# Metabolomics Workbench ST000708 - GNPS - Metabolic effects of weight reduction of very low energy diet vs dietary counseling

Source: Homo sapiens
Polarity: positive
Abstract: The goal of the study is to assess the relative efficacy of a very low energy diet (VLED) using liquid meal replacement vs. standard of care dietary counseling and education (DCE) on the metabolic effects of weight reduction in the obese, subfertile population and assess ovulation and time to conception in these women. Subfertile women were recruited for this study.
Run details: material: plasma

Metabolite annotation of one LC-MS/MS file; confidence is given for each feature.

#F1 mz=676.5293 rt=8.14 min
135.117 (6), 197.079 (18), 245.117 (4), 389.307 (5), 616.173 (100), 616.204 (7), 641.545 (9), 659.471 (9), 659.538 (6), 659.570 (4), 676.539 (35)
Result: Unknown.

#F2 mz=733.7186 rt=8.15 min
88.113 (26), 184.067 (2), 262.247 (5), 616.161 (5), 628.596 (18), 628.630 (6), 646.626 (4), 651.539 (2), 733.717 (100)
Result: Not annotated.

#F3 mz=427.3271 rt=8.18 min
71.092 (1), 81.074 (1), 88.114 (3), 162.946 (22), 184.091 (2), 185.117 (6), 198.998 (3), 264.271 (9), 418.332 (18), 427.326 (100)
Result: Unknown.

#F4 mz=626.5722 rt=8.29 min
313.275 (15, C22H35N+•), 325.269 (3), 327.291 (10, C23H37N+•), 339.288 (7, C21H39O3+), 353.306 (11, C22H41O3+), 591.532 (100, C38H71O4+ (loss of H2O + NH3)), 626.580 (13)
Result: C38H76NO5+; most likely C38H72O5 as [M+NH4]+. No structure assigned. Likely class: Glycerolipids. Confidence 0.99.

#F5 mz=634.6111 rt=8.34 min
250.252 (10, C17H32N+), 262.252 (29, C18H32N+), 264.269 (3), 280.264 (4, C18H34NO+), 598.591 (9, C41H76NO+ (loss of 2 H2O)), 616.602 (100, C41H78NO2+ (loss of H2O)), 634.611 (28, C41H80NO3+ (precursor))
Result: C41H80NO3+; most likely C41H79NO3 as [M+H]+. No structure assigned. Confidence 0.99.

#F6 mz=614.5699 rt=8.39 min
313.274 (53, C19H37O3+), 327.287 (9), 341.306 (53, C21H41O3+), 579.534 (100, C37H71O4+ (loss of H2O + NH3)), 597.541 (6, C37H73O5+ (loss of NH3)), 614.572 (32, C37H76NO5+ (precursor))
Result: Lipid: DG 16:0_18:0 (C37H72O5, [M+NH4]+). The spectrum gives chain length, not branching or attachment site.

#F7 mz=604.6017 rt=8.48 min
250.249 (1), 252.265 (4), 264.267 (39, C18H34N+), 282.280 (5, C18H36NO+), 574.588 (2, C39H76NO+ (loss of CH2O)), 586.590 (10, C40H76NO+ (loss of H2O)), 604.601 (100, C40H78NO2+ (precursor))
Result: The ion is C40H78NO2+. Likely class: Sphingolipids. Confidence 1.00.

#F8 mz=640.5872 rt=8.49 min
339.289 (45, C21H39O3+), 341.305 (47, C21H41O3+), 605.549 (100, C39H73O4+ (loss of H2O + NH3)), 623.561 (7, C39H75O5+ (loss of NH3)), 640.587 (40, C39H78NO5+ (precursor))
Result: Fragments are those of a diacylglycerol. Mass fits DG 18:0_18:1, C39H74O5, as [M+NH4]+.

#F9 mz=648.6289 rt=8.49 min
252.266 (4), 264.268 (42, C18H34N+), 282.278 (6, C18H36NO+), 612.605 (11, C42H78NO+ (loss of 2 H2O)), 630.616 (100, C42H80NO2+ (loss of H2O)), 648.628 (27, C42H82NO3+ (precursor))
Result: Fragments are those of a ceramide. Mass fits Cer 18:1;O2/24:1, C42H81NO3, as [M+H]+.

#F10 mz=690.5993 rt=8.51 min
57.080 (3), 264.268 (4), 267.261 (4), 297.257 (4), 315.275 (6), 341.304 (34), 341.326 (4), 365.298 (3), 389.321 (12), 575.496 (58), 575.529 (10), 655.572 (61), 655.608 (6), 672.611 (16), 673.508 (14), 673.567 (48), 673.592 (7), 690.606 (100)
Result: Unassigned.

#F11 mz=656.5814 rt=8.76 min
183.175 (2), 309.045 (1), 383.314 (33, C23H43O4+), 411.345 (25, C25H47O4+), 439.377 (42, C27H51O4+), 467.409 (10, C29H55O4+), 495.439 (21, C31H59O4+), 523.469 (15, C33H63O4+), 551.500 (2), 591.383 (3), 656.576 (100, C39H78NO6+ (precursor))
Result: triacylglycerol; TG 36:0; C39H74O6; [M+NH4]+.

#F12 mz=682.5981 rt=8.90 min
265.252 (2), 383.315 (39, C23H43O4+), 409.331 (71, C25H45O4+), 411.346 (3, C25H47O4+), 549.486 (5, C35H65O4+), 577.518 (63, C37H69O4+), 682.596 (100, C41H80NO6+ (precursor))
Result: Lipid: TG 38:1 (C41H76O6, [M+NH4]+). Only the total of carbons and double bonds is known.

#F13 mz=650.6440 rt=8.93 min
252.268 (5, C17H34N+), 264.269 (46, C18H34N+), 282.279 (8, C18H36NO+), 614.623 (13, C42H80NO+ (loss of 2 H2O)), 632.634 (100, C42H82NO2+ (loss of H2O)), 650.645 (23, C42H84NO3+ (precursor))
Result: Cer 18:1;O2/24:0, C42H83NO3, [M+H]+; ceramide by its class-specific fragments.

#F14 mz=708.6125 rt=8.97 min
59.062 (1), 263.235 (2), 409.329 (20, C25H45O4+), 411.346 (21, C25H47O4+), 435.346 (30, C27H47O4+), 437.365 (3), 521.454 (2, C33H61O4+), 575.501 (32, C37H67O4+), 603.534 (13, C39H71O4+), 708.612 (100, C43H82NO6+ (precursor))
Result: Level 3: TG 40:2 | C43H78O6 | [M+NH4]+.

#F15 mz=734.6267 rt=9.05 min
435.346 (12, C27H47O4+), 437.363 (16, C27H49O4+), 439.379 (5, C27H51O4+), 461.362 (9, C29H49O4+), 463.379 (6, C29H51O4+), 489.396 (4), 491.410 (2, C31H55O4+), 517.423 (3, C33H57O4+), 519.442 (5, C33H59O4+), 521.452 (1), 545.451 (2), 547.472 (7, C35H63O4+), 549.487 (2, C35H65O4+), 573.486 (5, C37H65O4+), 575.501 (4, C37H67O4+), 601.519 (15, C39H69O4+), 717.596 (5), 734.628 (100, C45H84NO6+ (precursor))
Result: Level 3: TG 42:3 | C45H80O6 | [M+NH4]+.

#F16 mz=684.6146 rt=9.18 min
383.317 (6, C23H43O4+), 411.346 (68, C25H47O4+), 439.378 (17, C27H51O4+), 467.408 (20, C29H55O4+), 495.437 (5, C31H59O4+), 523.472 (16, C33H63O4+), 529.461 (4), 551.502 (38, C35H67O4+), 684.611 (100, C41H82NO6+ (precursor))
Result: Level 3: TG 38:0 | C41H78O6 | [M+NH4]+.

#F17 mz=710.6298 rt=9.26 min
409.332 (3, C25H45O4+), 411.347 (32, C25H47O4+), 437.362 (57, C27H49O4+), 465.392 (2), 523.475 (2), 549.485 (3, C35H65O4+), 577.517 (58, C37H69O4+), 710.627 (100, C43H84NO6+ (precursor))
Result: Lipid: TG 40:1 (C43H80O6, [M+NH4]+). Sum composition; the individual chains are not resolved.

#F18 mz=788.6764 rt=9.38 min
263.238 (1), 489.394 (7, C31H53O4+), 491.409 (31, C31H55O4+), 493.424 (5, C31H57O4+), 517.425 (11, C33H57O4+), 519.442 (1, C33H59O4+), 543.438 (1), 545.456 (7, C35H61O4+), 547.477 (1), 571.475 (3), 573.488 (9, C37H65O4+), 599.503 (13, C39H67O4+), 601.519 (8, C39H69O4+), 603.532 (1), 753.639 (1, C49H85O5+ (loss of H2O + NH3)), 771.647 (9, C49H87O6+ (loss of NH3)), 788.676 (100, C49H90NO6+ (precursor))
Result: triacylglycerol; TG 46:4; C49H86O6; [M+NH4]+. Only the total of carbons and double bonds is known.

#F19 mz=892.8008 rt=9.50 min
573.486 (2), 575.380 (2), 575.502 (42, C37H67O4+), 577.517 (39, C37H69O4+), 592.499 (2), 593.506 (4), 601.517 (45), 603.534 (28, C39H71O4+), 618.512 (2), 619.522 (5), 827.660 (7), 839.746 (5, C55H99O5+ (loss of 2 H2O + NH3)), 857.756 (70, C55H101O6+ (loss of H2O + NH3)), 875.765 (14, C55H103O7+ (loss of NH3)), 892.788 (100, C55H106NO7+ (precursor))
Result: C55H106NO7+; most likely C55H102O7 as [M+NH4]+. No structure assigned. Likely class: Glycerolipids. Confidence 0.99.

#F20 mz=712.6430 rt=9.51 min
411.344 (4, C25H47O4+), 439.377 (60, C27H51O4+), 467.410 (28, C29H55O4+), 495.438 (40, C31H59O4+), 523.471 (22, C33H63O4+), 551.504 (21, C35H67O4+), 712.643 (100, C43H86NO6+ (precursor))
Result: [M+NH4]+ of TG 40:0, C43H82O6 (rule-based lipid annotation). Only the total of carbons and double bonds is known.
